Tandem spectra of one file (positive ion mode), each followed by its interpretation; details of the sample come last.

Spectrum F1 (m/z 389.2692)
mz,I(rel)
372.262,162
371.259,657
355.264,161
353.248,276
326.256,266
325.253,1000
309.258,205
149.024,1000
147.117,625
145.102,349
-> Assigned ions: 371.259 C24H35O3+, 325.253 C23H33O+, 149.024 C8H5O3+, 147.117 C11H15+. Ion formula C24H37O4+; adduct and structure open. Class: Steroids and steroid derivatives. Confidence 1.00. Observed at 287 s.

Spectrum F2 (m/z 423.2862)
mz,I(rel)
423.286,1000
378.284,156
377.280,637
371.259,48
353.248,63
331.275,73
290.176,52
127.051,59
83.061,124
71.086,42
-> Assigned ions: 377.280 C22H37N2O3+, 331.275 C21H35N2O+, 290.176 C17H24NO3+, 127.051 C5H7N2O2+, 83.061 C4H7N2+, 71.086 C5H11+. C23H39N2O5+; most likely C23H38N2O5 as [M+H]+. No structure assigned. Confidence 0.87. Observed at 265 s.

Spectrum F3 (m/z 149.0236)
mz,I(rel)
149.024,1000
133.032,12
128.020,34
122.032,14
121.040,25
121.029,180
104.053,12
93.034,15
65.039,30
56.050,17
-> Fragment formulas: 121.029 C7H5O2+, 93.034 C6H5O+, 65.039 C5H5+. Ion formula C8H5O3+; adduct and structure open. Possibly formed in the source. Confidence 1.00. Observed at 345 s.

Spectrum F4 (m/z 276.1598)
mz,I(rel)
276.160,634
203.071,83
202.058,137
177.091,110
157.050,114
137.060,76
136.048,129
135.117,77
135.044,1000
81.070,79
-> Fragments: 203.071 C12H11O3+, 177.091 C11H13O2+, 135.044 C8H7O2+, 81.070 C6H9+. Ion formula C16H22NO3+; adduct and structure open. Class: Benzodioxoles. Confidence 1.00. Observed at 267 s.

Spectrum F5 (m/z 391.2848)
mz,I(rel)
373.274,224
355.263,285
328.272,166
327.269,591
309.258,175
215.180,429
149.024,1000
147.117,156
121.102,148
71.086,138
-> Fragments: 327.269 C23H35O+, 149.024 C8H5O3+. Ion formula C24H39O4+; adduct and structure open. Class: Steroids and steroid derivatives. Confidence 1.00. Observed at 264 s.

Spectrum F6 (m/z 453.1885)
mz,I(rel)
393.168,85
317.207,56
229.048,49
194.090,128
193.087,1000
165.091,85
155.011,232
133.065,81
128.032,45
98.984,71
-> Fragments: 393.168 C22H26NaO5+, 193.087 C11H13O3+, 165.091 C10H13O2+, 133.065 C9H9O+. Tentative: 2-(4-Allyl-2,6-dimethoxyphenoxy)-1-(3,4-dimethoxyphenyl)propyl acetate (C24H30O7, [M+Na]+), C=CCc1cc(OC)c(OC(C)C(OC(C)=O)c2ccc(OC)c(OC)c2)c(OC)c1, or a close isomer. Belongs to Benzene and substituted derivatives. Observed at 318 s.

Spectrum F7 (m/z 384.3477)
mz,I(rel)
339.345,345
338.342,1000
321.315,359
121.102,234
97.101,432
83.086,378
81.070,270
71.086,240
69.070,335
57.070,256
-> Fragment formulas: 338.342 C22H44NO+, 97.101 C7H13+. C23H46NO3+; most likely C23H45NO3 as [M+H]+. No structure assigned. Confidence 0.92. Observed at 421 s.
Ranked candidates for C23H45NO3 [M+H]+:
23-amino-23-oxotricosanoic acid, NC(=O)CCCCCCCCCCCCCCCCCCCCCC(=O)O (14%)
not listed (86%)

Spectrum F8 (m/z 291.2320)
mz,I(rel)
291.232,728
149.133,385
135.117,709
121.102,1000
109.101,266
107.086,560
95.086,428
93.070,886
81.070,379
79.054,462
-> Fragment formulas: 121.102 C9H13+, 93.070 C7H9+. Ion formula C19H31O2+; adduct and structure open. Class: Fatty Acyls. Confidence 1.00. Observed at 378 s.

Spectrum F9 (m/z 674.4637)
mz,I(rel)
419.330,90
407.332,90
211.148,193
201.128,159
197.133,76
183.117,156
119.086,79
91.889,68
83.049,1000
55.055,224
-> Fragment formulas: 83.049 C5H7O+, 55.055 C4H7+. C39H64NO8+; most likely C39H60O8 as [M+NH4]+. No structure assigned. Confidence 0.96. Observed at 383 s.
Ranked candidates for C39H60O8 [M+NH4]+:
CC=CC(=O)OCC12C(O)CC3(C)C(=CCC4C5(C)CCC(O)C(C)(COC(=O)C(C)=CC)C5CCC43C)C1CC(C)(C)C(O)C2O (6%)
CC=C(C)C(=O)OC1C(O)C(C)(C)CC2C3=CCC4C5(C)CCC(O)C(C)(C)C5CCC4(C)C3(C)CC(OC(C)=O)C21COC(C)=O (5%)
CC=C(C)C(=O)OC1C(OC(C)=O)C2(CO)C(OC(C)=O)CC3(C)C(=CCC4C5(C)CCC(O)C(C)(C)C5CCC43C)C2CC1(C)C (in silico) (5%)
CC=C(C)C(=O)OC1C(OC(=O)C(C)=CC)C2(CO)C(CC1(C)C)C1=CCC3C4(C)CCC(O)C(C)C4CCC3(C)C1(C)C(O)C2O (3%)
not listed (81%)

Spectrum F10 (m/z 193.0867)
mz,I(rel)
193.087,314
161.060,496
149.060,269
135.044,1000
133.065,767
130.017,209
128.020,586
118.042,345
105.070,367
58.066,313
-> Main product ions: 161.060 C10H9O2+, 149.060 C9H9O2+, 135.044 C8H7O2+, 133.065 C9H9O+, 105.070 C8H9+. Ion formula C11H13O3+; adduct and structure open. Possibly formed in the source. Confidence 0.99. Observed at 307 s.

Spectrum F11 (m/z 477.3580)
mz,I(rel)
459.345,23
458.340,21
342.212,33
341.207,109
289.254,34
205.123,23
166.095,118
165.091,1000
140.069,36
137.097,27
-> Ion formula C29H49O5+; adduct and structure open. Class: Prenol lipids. Confidence 0.96. Observed at 351 s.

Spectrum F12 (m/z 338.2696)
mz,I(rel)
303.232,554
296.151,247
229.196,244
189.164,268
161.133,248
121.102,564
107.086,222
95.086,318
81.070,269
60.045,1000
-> Ion formula C20H36NO3+; adduct and structure open. Confidence 1.00. Observed at 319 s.

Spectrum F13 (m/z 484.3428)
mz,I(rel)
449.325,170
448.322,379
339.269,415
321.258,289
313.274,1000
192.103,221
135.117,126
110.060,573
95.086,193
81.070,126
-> Fragment formulas: 448.322 C30H42NO2+, 339.269 C24H35O+, 313.274 C19H37O3+, 110.060 C6H8NO+. Ion formula C30H46NO4+; adduct and structure open. Class: Steroids and steroid derivatives. Confidence 1.00. Observed at 329 s.

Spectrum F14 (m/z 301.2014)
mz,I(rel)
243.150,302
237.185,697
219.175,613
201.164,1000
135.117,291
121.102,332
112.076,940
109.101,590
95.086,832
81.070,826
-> Fragments: 201.164 C15H21+, 95.086 C7H11+. C16H29O5+; most likely C16H28O5 as [M+H]+. No structure assigned. Confidence 0.96. Observed at 244 s.

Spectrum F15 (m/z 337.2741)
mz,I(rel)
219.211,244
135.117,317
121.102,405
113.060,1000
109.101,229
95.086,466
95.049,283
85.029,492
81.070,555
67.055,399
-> Fragments: 113.060 C6H9O2+, 81.070 C6H9+. Ion formula C21H37O3+; adduct and structure open. Confidence 0.99. Observed at 360 s.

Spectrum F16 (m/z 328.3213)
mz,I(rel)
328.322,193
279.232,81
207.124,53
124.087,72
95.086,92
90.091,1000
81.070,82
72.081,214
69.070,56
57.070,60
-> Peaks explained: 95.086 C7H11+, 90.091 C4H12NO+, 81.070 C6H9+, 72.081 C4H10N+. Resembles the [M+H]+ spectrum of Palmitoylethanolamide (CCCCCCCCCCCCCCCC(=O)NCCO, m/z 300.2897); the precursor differs by +C2H4. Likely C20H41NO2, observed as [M+H]+. The formula is firmer than the structure. Observed at 389 s.

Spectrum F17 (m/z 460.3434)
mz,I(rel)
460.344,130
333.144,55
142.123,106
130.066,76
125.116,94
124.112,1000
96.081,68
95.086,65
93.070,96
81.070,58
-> Level 4: C28H46NO4+. Observed at 243 s.

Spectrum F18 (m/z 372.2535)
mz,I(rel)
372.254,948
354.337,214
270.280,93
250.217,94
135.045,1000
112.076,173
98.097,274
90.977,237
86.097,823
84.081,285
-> Fragments: 135.045 C8H7O2+, 86.097 C5H12N+, 84.081 C5H10N+. C23H34NO3+; most likely C23H33NO3 as [M+H]+. No structure assigned. Class: Benzodioxoles. Confidence 0.99. Observed at 372 s.
Ranked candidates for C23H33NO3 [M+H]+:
11-(1,3-benzodioxol-5-yl)-1-piperidin-1-ylundec-10-en-1-one, O=C(CCCCCCCCC=Cc1ccc2c(c1)OCO2)N1CCCCC1 (in silico) (18%)
not listed (82%)

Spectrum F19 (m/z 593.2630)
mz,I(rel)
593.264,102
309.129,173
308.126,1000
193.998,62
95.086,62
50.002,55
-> Fragment formulas: 308.126 C17H19NNaO3+, 95.086 C7H11+. Ion formula C34H38N2NaO6+; adduct and structure open. Confidence 0.95. Observed at 324 s.

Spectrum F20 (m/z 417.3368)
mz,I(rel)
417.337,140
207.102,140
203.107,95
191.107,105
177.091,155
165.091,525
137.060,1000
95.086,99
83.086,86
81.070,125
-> Fragments: 207.102 C12H15O3+, 191.107 C12H15O2+, 177.091 C11H13O2+, 165.091 C10H13O2+, 137.060 C8H9O2+, 81.070 C6H9+. Ion formula C27H45O3+; adduct and structure open. Confidence 0.99. Observed at 356 s.

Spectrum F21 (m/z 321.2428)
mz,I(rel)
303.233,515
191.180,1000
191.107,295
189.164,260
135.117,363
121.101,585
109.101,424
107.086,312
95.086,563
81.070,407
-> Peaks explained: 191.180 C14H23+, 121.101 C9H13+, 95.086 C7H11+. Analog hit: FA 20:3 | [M+H-H2O]+ | delta +31.9898 | +O2. That gives C20H33O3+. The scaffold is a hypothesis. Observed at 272 s.

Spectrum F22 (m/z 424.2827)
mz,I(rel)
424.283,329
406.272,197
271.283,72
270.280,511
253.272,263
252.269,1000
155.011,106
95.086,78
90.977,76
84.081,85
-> Fragments: 406.272 C20H41NO5P+, 270.280 C17H36NO+, 252.269 C17H34N+. Tentative composition C20H43NO6P+. Class: Glycerophospholipids. Confidence 0.69. Observed at 303 s.

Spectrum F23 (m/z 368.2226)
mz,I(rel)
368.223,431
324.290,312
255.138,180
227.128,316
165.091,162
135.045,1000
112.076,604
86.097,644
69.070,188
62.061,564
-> Ion formula C23H30NO3+; adduct and structure open. Class: Benzodioxoles. Confidence 0.99. Observed at 353 s.

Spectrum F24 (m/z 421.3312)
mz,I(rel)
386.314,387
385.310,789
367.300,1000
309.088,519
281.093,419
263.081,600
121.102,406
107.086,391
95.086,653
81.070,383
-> Fragment formulas: 385.310 C26H41O2+, 367.300 C26H39O+, 121.102 C9H13+, 107.086 C8H11+, 95.086 C7H11+, 81.070 C6H9+. Ion formula C26H45O4+; adduct and structure open. Class: Steroids and steroid derivatives. Confidence 1.00. Observed at 269 s.

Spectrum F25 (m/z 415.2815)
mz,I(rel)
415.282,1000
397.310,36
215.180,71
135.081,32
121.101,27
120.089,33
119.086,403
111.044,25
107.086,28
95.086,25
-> Assigned ions: 215.180 C16H23+, 135.081 C9H11O+, 119.086 C9H11+. Tentative composition C24H40NaO4+. Confidence 0.76. Observed at 297 s.

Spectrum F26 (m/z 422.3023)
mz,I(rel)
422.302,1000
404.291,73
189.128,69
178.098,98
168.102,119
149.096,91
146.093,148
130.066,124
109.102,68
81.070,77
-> Assigned ions: 168.102 C9H14NO2+, 146.093 C5H12N3O2+, 130.066 C9H8N+. Tentative composition C23H40N3O4+. Confidence 0.55. Observed at 261 s.

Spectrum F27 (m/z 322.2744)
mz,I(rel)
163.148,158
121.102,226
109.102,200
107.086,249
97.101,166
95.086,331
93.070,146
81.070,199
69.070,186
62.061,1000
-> Assigned ions: 95.086 C7H11+, 62.061 C2H8NO+. N-acylethanolamine; NAE 18:3; C20H35NO2; [M+H]+. Observed at 334 s.

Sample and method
Organism or sample type: Homo sapiens
Acquired on: Q Exactive
Extract: methanol-water (1:1)
Material: feces
Treatment: vegan diet
Material form: aqueous
Method: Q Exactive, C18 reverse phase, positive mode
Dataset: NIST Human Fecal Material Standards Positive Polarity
Keywords: Fecal, Stool, Omnivore Fecal Material, Vegan Fecal Material
MassIVE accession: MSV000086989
